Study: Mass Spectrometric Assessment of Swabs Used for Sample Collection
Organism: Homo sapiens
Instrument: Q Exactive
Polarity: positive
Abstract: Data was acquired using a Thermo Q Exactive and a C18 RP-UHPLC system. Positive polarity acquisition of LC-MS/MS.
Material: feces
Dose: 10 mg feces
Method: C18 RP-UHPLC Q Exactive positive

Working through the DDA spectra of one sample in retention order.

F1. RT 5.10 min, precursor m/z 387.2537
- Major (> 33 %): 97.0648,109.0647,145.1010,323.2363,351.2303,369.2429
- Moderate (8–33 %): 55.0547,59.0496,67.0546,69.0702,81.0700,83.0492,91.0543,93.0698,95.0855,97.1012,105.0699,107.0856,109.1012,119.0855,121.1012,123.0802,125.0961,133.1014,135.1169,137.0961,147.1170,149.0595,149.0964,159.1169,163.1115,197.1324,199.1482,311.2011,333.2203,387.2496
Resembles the [M+H-H2O]+ spectrum of FA 18:2;O3 (m/z 311.2217); the precursor differs by +C6H4. Ion formula C24H35O4+. The link is tentative.

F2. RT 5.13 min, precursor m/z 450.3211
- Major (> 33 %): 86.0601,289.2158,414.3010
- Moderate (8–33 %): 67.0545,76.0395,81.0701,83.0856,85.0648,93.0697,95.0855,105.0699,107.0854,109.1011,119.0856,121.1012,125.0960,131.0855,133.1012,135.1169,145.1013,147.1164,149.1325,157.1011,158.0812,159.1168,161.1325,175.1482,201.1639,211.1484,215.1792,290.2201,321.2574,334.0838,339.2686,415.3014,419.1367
[M+H]+ of C26H43NO5: glycodeoxycholic acid, CC(CCC(=O)NCC(=O)O)C1CCC2C3CCC4CC(O)CCC4(C)C3CC(O)C12C, or an isomer much like it. Likely class: Steroids and steroid derivatives.
Ranked candidates for C26H43NO5 [M+H]+: glycodeoxycholic acid, CC(CCC(=O)NCC(=O)O)C1CCC2C3CCC4CC(O)CCC4(C)C3CC(O)C12C: 46%; Glycoursodeoxycholic acid, CC(CCC(=O)NCC(=O)O)C1CCC2C3C(O)CC4CC(O)CCC4(C)C3CCC12C: 11%; Glycohyodeoxycholic acid, CC(CCC(=O)NCC(=O)O)C1CCC2C3CC(O)C4CC(O)CCC4(C)C3CCC12C: 5%; something else: 38%

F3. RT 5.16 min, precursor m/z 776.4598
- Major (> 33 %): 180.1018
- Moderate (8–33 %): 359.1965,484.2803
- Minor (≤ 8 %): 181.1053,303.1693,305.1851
No annotation.

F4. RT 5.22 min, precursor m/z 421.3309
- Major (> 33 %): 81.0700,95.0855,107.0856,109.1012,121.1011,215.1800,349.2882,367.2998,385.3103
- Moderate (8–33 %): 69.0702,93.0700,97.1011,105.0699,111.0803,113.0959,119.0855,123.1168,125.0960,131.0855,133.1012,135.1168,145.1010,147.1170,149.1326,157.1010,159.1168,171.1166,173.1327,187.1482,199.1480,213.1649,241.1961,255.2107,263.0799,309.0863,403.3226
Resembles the [M+H-H2O]+ spectrum of 2alpha,3beta,12alpha,21,24(R),25-Hexahydroxylanost-8-ene (CC(C)(O)C(O)CCC(CO)C1CCC2(C)C3=C(CC(O)C12C)C1(C)CC(O)C(O)C(C)(C)C1CC3, m/z 491.3731); the precursor differs by -C4H6O. Ion formula C26H45O4+. The formula is firmer than the structure.

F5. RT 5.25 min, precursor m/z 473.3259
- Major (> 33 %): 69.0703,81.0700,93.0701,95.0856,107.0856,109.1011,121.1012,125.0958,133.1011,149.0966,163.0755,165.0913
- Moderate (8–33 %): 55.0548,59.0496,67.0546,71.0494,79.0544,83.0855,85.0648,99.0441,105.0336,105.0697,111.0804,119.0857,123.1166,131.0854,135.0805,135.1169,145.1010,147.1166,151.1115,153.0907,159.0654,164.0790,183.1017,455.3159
Best ion formula, uncertain: C29H45O5+.

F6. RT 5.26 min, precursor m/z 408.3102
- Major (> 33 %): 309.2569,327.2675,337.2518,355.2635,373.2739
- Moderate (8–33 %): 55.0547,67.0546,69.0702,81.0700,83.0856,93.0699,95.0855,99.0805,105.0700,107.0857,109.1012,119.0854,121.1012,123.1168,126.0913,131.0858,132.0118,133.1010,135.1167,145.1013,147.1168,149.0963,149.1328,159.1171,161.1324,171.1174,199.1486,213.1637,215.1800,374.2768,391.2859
Ion formula C24H42NO4+; adduct and structure open.

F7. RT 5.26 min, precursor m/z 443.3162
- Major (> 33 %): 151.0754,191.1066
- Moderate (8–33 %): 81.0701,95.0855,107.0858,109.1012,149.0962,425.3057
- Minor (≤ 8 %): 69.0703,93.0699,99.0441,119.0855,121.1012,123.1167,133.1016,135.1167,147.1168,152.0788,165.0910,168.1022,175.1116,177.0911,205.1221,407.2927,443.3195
Ion formula C28H43O4+; adduct and structure open.

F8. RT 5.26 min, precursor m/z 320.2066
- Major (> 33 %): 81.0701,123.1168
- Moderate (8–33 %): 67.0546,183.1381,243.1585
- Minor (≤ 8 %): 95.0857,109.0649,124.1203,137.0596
C15H30NO6+; most likely C15H26O6 as [M+NH4]+. No structure assigned.
Ranked candidates for C15H26O6 [M+NH4]+: 2,2-bis(acetyloxymethyl)heptyl acetate, CCCCCC(COC(C)=O)(COC(C)=O)COC(C)=O: 32%; (6,7-diacetyloxy-5-ethylheptyl) acetate, CCC(CCCCOC(C)=O)C(COC(C)=O)OC(C)=O: 4%; CCCCCCC(OC(C)=O)C(COC(C)=O)OC(C)=O (in silico): 4%; something else: 60%

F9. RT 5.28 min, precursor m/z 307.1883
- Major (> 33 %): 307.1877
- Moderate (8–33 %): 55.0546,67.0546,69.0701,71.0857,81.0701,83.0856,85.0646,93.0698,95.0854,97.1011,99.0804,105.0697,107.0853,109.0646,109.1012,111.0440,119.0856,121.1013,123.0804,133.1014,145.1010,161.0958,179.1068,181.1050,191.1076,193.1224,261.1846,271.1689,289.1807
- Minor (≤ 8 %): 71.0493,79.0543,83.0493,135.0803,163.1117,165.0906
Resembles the [M+H-H2O]+ spectrum of FA 18:3;O2 (m/z 293.2111); the precursor differs by +O -H2. Ion formula C18H27O4+. The formula is firmer than the structure.

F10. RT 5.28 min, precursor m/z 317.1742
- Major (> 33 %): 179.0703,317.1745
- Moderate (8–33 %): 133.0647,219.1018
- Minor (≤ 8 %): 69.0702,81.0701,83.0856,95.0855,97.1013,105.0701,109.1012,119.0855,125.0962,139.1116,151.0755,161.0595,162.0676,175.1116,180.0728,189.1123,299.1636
C19H25O4+; most likely C19H24O4 as [M+H]+. No structure assigned.

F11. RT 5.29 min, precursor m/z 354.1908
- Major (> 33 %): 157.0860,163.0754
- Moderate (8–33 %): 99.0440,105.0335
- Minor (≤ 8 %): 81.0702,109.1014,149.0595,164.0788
C18H28NO6+; most likely C18H24O6 as [M+NH4]+. No structure assigned.

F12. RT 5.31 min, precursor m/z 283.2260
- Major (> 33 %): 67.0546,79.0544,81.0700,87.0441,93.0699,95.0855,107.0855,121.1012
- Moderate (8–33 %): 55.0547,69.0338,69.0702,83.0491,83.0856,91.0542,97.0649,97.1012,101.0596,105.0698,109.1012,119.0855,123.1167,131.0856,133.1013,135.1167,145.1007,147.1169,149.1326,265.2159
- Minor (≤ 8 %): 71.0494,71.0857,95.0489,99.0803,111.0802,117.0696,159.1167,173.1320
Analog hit: FA 18:2 | [M+H]+ | delta +1.9793 | +O -CH2. Likely C17H30O3, observed as [M+H]+. The link is tentative.

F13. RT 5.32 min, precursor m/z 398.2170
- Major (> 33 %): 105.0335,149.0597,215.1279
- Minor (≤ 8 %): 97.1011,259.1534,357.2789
C20H32NO7+; most likely C20H28O7 as [M+NH4]+. No structure assigned. Likely class: Benzene and substituted derivatives.
Ranked candidates for C20H28O7 [M+NH4]+: O=C(O)CCCCCCCC(=O)OCCOCCOC(=O)c1ccccc1 (in silico): 14%; something else: 86%

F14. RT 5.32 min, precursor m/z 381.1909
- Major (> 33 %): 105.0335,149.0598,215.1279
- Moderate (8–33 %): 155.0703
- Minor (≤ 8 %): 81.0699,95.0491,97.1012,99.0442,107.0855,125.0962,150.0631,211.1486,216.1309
C20H29O7+; most likely C20H28O7 as [M+H]+. No structure assigned. Likely class: Benzene and substituted derivatives.
Ranked candidates for C20H28O7 [M+H]+: O=C(O)CCCCCCCC(=O)OCCOCCOC(=O)c1ccccc1 (in silico): 20%; something else: 80%

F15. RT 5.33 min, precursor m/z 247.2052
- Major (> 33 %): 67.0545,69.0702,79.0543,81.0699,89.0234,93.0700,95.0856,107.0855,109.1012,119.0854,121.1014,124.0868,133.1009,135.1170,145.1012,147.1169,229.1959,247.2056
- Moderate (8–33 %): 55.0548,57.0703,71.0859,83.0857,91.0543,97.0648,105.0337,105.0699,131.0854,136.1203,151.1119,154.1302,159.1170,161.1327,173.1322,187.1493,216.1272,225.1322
Ion formula C17H27O+; adduct and structure open.

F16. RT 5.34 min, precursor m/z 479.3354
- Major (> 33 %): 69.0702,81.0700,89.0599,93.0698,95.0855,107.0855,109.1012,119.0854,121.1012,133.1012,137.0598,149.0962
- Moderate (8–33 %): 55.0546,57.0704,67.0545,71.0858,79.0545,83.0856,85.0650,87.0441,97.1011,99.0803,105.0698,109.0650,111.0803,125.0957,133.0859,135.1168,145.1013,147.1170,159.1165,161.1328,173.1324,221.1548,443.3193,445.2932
C28H47O6+; most likely C28H46O6 as [M+H]+. No structure assigned.

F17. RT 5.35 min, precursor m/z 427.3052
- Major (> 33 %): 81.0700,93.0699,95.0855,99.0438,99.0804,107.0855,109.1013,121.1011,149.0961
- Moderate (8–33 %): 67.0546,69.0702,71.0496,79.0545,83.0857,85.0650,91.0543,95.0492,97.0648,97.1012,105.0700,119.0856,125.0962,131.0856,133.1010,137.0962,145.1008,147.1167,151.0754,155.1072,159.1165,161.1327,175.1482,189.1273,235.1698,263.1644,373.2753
C24H43O6+; most likely C24H42O6 as [M+H]+. No structure assigned.

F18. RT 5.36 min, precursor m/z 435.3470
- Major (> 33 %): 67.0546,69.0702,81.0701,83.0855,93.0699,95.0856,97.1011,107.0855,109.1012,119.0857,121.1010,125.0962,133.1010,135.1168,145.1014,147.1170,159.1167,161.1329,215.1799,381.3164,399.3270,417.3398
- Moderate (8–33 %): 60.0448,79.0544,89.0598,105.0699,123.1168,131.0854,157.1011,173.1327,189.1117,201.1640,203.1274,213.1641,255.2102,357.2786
Ion formula C27H47O4+; adduct and structure open. Likely class: Steroids and steroid derivatives.
